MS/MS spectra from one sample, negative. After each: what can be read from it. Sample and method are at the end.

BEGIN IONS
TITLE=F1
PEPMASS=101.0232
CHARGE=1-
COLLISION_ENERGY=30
59.0125 29 C2H3O2- loss of C2H2O
73.0282 100 C3H5O2- loss of CO
101.0234 53 C4H5O3- precursor
END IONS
Composition C4H5O3-; not identified further. (p = 0.91). Elutes at 13.7 min.

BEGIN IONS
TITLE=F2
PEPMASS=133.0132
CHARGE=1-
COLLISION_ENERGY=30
71.0126 52 C3H3O2- loss of CH2O3
72.9919 7 C2HO3- loss of C2H4O2
78.9069 6
115.0025 100 C4H3O4- loss of H2O
133.0130 26 C4H5O5- precursor
END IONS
Composition C4H5O5-; not identified further. (p = 0.92). Elutes at 13.5 min.

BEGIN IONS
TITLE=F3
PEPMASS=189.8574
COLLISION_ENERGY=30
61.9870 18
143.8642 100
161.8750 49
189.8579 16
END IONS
Unassigned. Elutes at 13.8 min.

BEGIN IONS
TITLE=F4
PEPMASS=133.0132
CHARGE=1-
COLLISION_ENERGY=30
71.0126 56 C3H3O2- loss of CH2O3
72.9921 11 C2HO3- loss of C2H4O2
91.0537 8
115.0025 100 C4H3O4- loss of H2O
133.0131 10 C4H5O5- precursor
END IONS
Composition C4H5O5-; not identified further. (p = 0.92). Elutes at 13.8 min.

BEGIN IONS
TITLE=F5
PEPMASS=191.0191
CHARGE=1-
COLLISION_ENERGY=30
57.0333 4 C3H5O-
85.0283 26 C4H5O2-
87.0075 37 C3H3O3-
102.9477 7
111.0076 100 C5H3O3- loss of CH4O4
129.0183 9 C5H5O4- loss of CH2O3
191.0190 18 C6H7O7- precursor
END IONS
Citric acid, C6H8O7, [M-H]-, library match (level 2). SMILES O=C(O)CC(O)(CC(=O)O)C(=O)O. Class: Organic acids and derivatives / Carboxylic acids and derivatives. Elutes at 13.6 min.

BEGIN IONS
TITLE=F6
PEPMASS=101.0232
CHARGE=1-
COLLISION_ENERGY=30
59.0125 71 C2H3O2- loss of C2H2O
73.0282 100 C3H5O2- loss of CO
101.0231 35 C4H5O3- precursor
END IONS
Composition C4H5O3-; not identified further. (p = 0.91). Elutes at 13.9 min.

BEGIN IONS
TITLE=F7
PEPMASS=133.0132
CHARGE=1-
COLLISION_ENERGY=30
71.0126 53 C3H3O2- loss of CH2O3
72.9918 9 C2HO3- loss of C2H4O2
115.0026 100 C4H3O4- loss of H2O
133.0132 31 C4H5O5- precursor
END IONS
Composition C4H5O5-; not identified further. (p = 0.92). Elutes at 13.6 min.

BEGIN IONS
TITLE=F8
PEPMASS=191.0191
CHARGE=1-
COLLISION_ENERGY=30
57.0335 5 C3H5O-
85.0282 26 C4H5O2-
87.0075 40 C3H3O3-
102.9477 8
111.0076 100 C5H3O3- loss of CH4O4
129.0182 8 C5H5O4- loss of CH2O3
191.0190 15 C6H7O7- precursor
END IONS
[M-H]-, C6H8O7, O=C(O)C(O)(CC(=O)O)CC(=O)O, Citric acid [level 2]. Belongs to Organic acids and derivatives / Carboxylic acids and derivatives. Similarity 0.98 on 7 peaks. Elutes at 13.8 min.

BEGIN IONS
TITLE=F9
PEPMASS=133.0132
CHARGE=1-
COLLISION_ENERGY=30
71.0125 60 C3H3O2- loss of CH2O3
72.9922 8 C2HO3- loss of C2H4O2
85.0424 6
85.0940 7
95.9076 7
115.0028 100 C4H3O4- loss of H2O
133.0135 35 C4H5O5- precursor
END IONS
Composition C4H5O5-; not identified further. (p = 0.92). Elutes at 13.7 min.

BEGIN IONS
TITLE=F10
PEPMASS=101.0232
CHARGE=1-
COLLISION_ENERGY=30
59.0125 100 C2H3O2- loss of C2H2O
73.0281 96 C3H5O2- loss of CO
101.0233 62 C4H5O3- precursor
END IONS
Composition C4H5O3-; not identified further. (p = 1.00). Elutes at 13.5 min.

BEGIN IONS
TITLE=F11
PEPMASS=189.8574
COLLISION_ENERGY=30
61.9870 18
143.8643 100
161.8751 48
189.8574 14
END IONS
Unassigned. Elutes at 13.7 min.

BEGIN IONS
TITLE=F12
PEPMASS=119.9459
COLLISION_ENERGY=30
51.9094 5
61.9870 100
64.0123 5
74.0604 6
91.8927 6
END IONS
No annotation. Elutes at 13.8 min.

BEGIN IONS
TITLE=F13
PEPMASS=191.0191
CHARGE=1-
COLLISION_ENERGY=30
57.0332 4 C3H5O-
85.0282 25 C4H5O2-
87.0075 37 C3H3O3-
102.9476 6
111.0076 100 C5H3O3- loss of CH4O4
129.0183 8 C5H5O4- loss of CH2O3
144.8647 3
191.0188 17 C6H7O7- precursor
END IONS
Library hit: Citric acid; C6H8O7; [M-H]-; O=C(O)CC(O)(CC(=O)O)C(=O)O. Class: Organic acids and derivatives / Carboxylic acids and derivatives. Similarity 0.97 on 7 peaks. Elutes at 13.5 min.

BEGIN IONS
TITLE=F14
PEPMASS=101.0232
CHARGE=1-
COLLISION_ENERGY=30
59.0124 82 C2H3O2- loss of C2H2O
73.0285 100 C3H5O2- loss of CO
101.0231 53 C4H5O3- precursor
END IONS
Composition C4H5O3-; not identified further. (p = 0.91). Elutes at 13.6 min.

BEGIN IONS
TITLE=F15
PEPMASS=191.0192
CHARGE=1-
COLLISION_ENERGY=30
57.0333 5 C3H5O-
85.0282 22 C4H5O2-
87.0075 40 C3H3O3-
102.9479 6
111.0076 100 C5H3O3- loss of CH4O4
129.0183 7 C5H5O4- loss of CH2O3
191.0192 18 C6H7O7- precursor
END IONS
Citric acid, C6H8O7, [M-H]-, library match (level 2). SMILES O=C(O)CC(O)(CC(=O)O)C(=O)O Stereochemistry is not determined. (Organic acids and derivatives > Carboxylic acids and derivatives). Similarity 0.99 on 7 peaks. Elutes at 13.8 min.

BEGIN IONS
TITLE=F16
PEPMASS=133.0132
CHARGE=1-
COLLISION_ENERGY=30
71.0126 57 C3H3O2- loss of CH2O3
115.0026 100 C4H3O4- loss of H2O
133.0137 25 C4H5O5- precursor
END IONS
Composition C4H5O5-; not identified further. (p = 0.92). Elutes at 13.8 min.

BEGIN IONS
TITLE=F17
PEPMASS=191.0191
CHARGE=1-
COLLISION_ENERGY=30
57.0334 4 C3H5O-
85.0283 25 C4H5O2-
87.0075 36 C3H3O3-
102.9476 7
111.0076 100 C5H3O3- loss of CH4O4
129.0184 8 C5H5O4- loss of CH2O3
191.0192 20 C6H7O7- precursor
END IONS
[M-H]-, C6H8O7, O=C(O)CC(O)(CC(=O)O)C(=O)O, Citric acid [level 2]. (Organic acids and derivatives / Carboxylic acids and derivatives). Elutes at 13.6 min.

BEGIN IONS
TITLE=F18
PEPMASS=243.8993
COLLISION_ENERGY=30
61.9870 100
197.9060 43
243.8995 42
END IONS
Unassigned. Elutes at 13.8 min.

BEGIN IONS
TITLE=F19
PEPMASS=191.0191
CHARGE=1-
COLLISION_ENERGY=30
57.0334 4 C3H5O-
85.0282 21 C4H5O2-
87.0075 35 C3H3O3-
102.9477 7
111.0076 100 C5H3O3- loss of CH4O4
129.0182 8 C5H5O4- loss of CH2O3
191.0189 18 C6H7O7- precursor
END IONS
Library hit: Citric acid; C6H8O7; [M-H]-; OC(=O)C(O)(CC(=O)O)CC(=O)O. Class: Organic acids and derivatives > Carboxylic acids and derivatives. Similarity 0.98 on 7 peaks. Elutes at 13.7 min.

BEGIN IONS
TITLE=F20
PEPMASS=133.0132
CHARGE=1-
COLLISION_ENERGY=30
51.0229 6
52.0516 7
71.0124 65 C3H3O2- loss of CH2O3
72.9919 10 C2HO3- loss of C2H4O2
83.0887 7
115.0025 100 C4H3O4- loss of H2O
133.0133 39 C4H5O5- precursor
END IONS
Composition C4H5O5-; not identified further. (p = 1.00). Elutes at 13.6 min.

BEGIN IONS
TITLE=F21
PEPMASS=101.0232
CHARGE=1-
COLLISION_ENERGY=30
59.0127 31 C2H3O2- loss of C2H2O
73.0282 100 C3H5O2- loss of CO
74.0746 13
84.8969 14
101.0236 31 C4H5O3- precursor
END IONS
Composition C4H5O3-; not identified further. (p = 0.97). Elutes at 13.8 min.

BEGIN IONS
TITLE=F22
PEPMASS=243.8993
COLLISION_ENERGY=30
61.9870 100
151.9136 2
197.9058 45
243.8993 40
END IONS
No confident match or formula. Elutes at 13.7 min.

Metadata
Source: Arabidopsis thaliana
Acquired on: Thermo Q Exactive HF hybrid Orbitrap
Preparation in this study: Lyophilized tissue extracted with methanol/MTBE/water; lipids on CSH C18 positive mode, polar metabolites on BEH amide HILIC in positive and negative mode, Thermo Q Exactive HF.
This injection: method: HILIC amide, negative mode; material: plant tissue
Project: Arabidopsis Nit1 knockout metabolomics
Accession: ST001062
